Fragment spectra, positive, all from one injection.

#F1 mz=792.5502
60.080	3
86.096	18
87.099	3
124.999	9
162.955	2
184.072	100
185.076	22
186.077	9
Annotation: The ion is C45H79NO8P+. Estimated probability 0.99. Observed at 997 s.
Peak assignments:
- 184.072 C5H15NO4P+
- 124.999 C2H6O4P+
- 86.096 C5H12N+

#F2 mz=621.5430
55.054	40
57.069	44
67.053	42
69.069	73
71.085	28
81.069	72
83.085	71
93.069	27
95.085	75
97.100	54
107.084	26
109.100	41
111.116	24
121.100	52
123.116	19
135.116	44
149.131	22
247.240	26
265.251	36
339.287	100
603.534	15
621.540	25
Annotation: Best ion formula, uncertain: C39H73O5+. Observed at 991 s.
Peak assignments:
- 621.540 C39H73O5+ (precursor)
- 339.287 C21H39O3+
- 265.251 C18H33O+
- 247.240 C18H31+
- 149.131 C11H17+
- 135.116 C10H15+
- 123.116 C9H15+
- 121.100 C9H13+
- 111.116 C8H15+
- 109.100 C8H13+
- 107.084 C8H11+
- 97.100 C7H13+
- 95.085 C7H11+
- 93.069 C7H9+
- 83.085 C6H11+
- 81.069 C6H9+
- 71.085 C5H11+
- 69.069 C5H9+
- 67.053 C5H7+
- 57.069 C4H9+
- 55.054 C4H7+

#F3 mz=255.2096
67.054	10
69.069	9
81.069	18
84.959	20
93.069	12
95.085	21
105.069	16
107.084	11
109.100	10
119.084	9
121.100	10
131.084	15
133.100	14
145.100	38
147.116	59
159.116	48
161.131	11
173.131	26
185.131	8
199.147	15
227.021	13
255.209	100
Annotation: The ion is C19H27+. Likely class: Steroids and steroid derivatives. Estimated probability 1.00. Observed at 1062 s.
Structure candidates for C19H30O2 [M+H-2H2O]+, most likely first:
- CC12C=CCC1C1C(O)CC3CC(O)CCC3(C)C1CC2, p=10%
- other, p=90%
Peak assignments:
- 255.209 C19H27+ (precursor)
- 199.147 C15H19+ (C4H8 lost)
- 185.131 C14H17+ (C5H10 lost)
- 173.131 C13H17+ (C6H10 lost)
- 161.131 C12H17+ (C7H10 lost)
- 159.116 C12H15+ (C7H12 lost)
- 147.116 C11H15+ (C8H12 lost)
- 145.100 C11H13+ (C8H14 lost)
- 133.100 C10H13+ (C9H14 lost)
- 131.084 C10H11+ (C9H16 lost)
- 121.100 C9H13+ (C10H14 lost)
- 119.084 C9H11+ (C10H16 lost)
- 109.100 C8H13+ (C11H14 lost)
- 107.084 C8H11+ (C11H16 lost)
- 105.069 C8H9+ (C11H18 lost)
- 95.085 C7H11+ (C12H16 lost)
- 93.069 C7H9+ (C12H18 lost)
- 81.069 C6H9+ (C13H18 lost)
- 69.069 C5H9+ (C14H18 lost)
- 67.054 C5H7+ (C14H20 lost)

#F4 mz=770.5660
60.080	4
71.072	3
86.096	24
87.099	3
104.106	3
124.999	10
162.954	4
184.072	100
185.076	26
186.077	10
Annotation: The ion is C43H81NO8P+. Estimated probability 1.00. Observed at 1035 s.
Peak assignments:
- 184.072 C5H15NO4P+
- 124.999 C2H6O4P+
- 86.096 C5H12N+

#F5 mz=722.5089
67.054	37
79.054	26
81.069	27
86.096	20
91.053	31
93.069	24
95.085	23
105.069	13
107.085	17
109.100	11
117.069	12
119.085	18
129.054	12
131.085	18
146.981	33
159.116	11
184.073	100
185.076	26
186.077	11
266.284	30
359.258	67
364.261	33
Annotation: The ion is C41H73NO7P+. Likely class: Glycerophospholipids. Estimated probability 1.00. Observed at 1047 s.
Peak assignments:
- 364.261 C25H34NO+
- 359.258 C26H33N+•
- 184.073 C5H15NO4P+
- 159.116 C12H15+
- 131.085 C10H11+
- 129.054 C6H9O3+
- 119.085 C9H11+
- 117.069 C9H9+
- 109.100 C8H13+
- 107.085 C8H11+
- 105.069 C8H9+
- 95.085 C7H11+
- 93.069 C7H9+
- 91.053 C7H7+
- 86.096 C5H12N+
- 81.069 C6H9+
- 79.054 C6H7+
- 67.054 C5H7+

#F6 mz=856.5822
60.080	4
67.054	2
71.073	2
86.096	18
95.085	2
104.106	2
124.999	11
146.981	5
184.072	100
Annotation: [M+H]+ of PC 42:9, C50H82NO8P. Estimated probability 0.98. Observed at 1026 s.
Peak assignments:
- 184.072 C5H15NO4P+
- 124.999 C2H6O4P+
- 86.096 C5H12N+

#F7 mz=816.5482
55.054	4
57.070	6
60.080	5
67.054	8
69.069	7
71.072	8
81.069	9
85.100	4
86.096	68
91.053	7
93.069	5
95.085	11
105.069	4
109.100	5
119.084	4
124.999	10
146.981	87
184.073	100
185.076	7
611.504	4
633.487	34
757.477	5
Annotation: The ion is C45H80NNaO8P+. Likely class: Glycerophospholipids. Estimated probability 0.92. Observed at 1026 s.
Peak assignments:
- 146.981 C2H5NaO4P+
- 119.084 C9H11+
- 109.100 C8H13+
- 95.085 C7H11+
- 93.069 C7H9+
- 91.053 C7H7+
- 86.096 C5H12N+
- 81.069 C6H9+
- 69.069 C5H9+
- 67.054 C5H7+
- 60.080 C3H10N+
- 57.070 C4H9+
- 55.054 C4H7+

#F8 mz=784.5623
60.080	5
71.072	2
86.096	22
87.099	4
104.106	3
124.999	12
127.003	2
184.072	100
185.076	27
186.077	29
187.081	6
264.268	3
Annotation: Level 3: C44H82NO6PS | [M+H]+ | CCCCCC=CCC=CCC=CCC=CCCCC(=O)SC(COCCCCCCCCCCCCCCCC)COP(=O)([O-])OCC[N+](C)(C)C or isomer Branching and double-bond position are not determined by this spectrum. Observed at 990 s.
Peak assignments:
- 184.072 C5H15NO4P+
- 124.999 C2H6O4P+
- 104.106 C5H14NO+
- 86.096 C5H12N+
- 60.080 C3H10N+

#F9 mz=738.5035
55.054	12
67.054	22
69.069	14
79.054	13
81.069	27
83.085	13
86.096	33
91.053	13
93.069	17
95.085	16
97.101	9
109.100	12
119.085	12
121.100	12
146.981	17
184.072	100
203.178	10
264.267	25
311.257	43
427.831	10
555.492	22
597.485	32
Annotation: The ion is C41H73NO8P+. Likely class: Glycerophospholipids. Estimated probability 0.99. Observed at 990 s.
Peak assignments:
- 597.485 C39H65O4+ (C2H8NO4P lost)
- 311.257 C19H35O3+
- 264.267 C18H34N+
- 203.178 C15H23+
- 184.072 C5H15NO4P+
- 121.100 C9H13+
- 119.085 C9H11+
- 109.100 C8H13+
- 97.101 C7H13+
- 95.085 C7H11+
- 93.069 C7H9+
- 91.053 C7H7+
- 86.096 C5H12N+
- 83.085 C6H11+
- 81.069 C6H9+
- 79.054 C6H7+
- 69.069 C5H9+
- 67.054 C5H7+
- 55.054 C4H7+

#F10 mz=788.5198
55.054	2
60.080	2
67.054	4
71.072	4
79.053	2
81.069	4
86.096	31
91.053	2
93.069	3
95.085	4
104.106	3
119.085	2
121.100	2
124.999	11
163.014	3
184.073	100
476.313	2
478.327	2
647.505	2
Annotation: Precursor ion composition C45H75NO8P+; no structure assigned. Observed at 1000 s.
Peak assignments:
- 184.073 C5H15NO4P+
- 124.999 C2H6O4P+
- 86.096 C5H12N+
- 81.069 C6H9+

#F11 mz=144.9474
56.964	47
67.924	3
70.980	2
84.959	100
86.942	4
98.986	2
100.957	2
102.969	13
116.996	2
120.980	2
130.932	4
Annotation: No confident match or formula. Observed at 1048 s.

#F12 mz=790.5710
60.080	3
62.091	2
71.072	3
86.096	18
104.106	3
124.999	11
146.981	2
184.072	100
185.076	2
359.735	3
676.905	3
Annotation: [M+H]+ of PC O-38:7, C46H80NO7P. Estimated probability 0.93. Observed at 1028 s.
Peak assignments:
- 184.072 C5H15NO4P+
- 124.999 C2H6O4P+
- 86.096 C5H12N+

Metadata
Species: Homo sapiens
Acquired on: Orbitrap Fusion Lumos
Preparation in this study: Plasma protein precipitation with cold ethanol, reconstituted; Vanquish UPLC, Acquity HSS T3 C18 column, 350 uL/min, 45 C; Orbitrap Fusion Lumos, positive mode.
Sample metadata: extract: cold ethanol protein precipitation; material: plasma (NIST RM 8231 suite); group: suite 1 material B; method: C18 HSS T3, positive mode
Data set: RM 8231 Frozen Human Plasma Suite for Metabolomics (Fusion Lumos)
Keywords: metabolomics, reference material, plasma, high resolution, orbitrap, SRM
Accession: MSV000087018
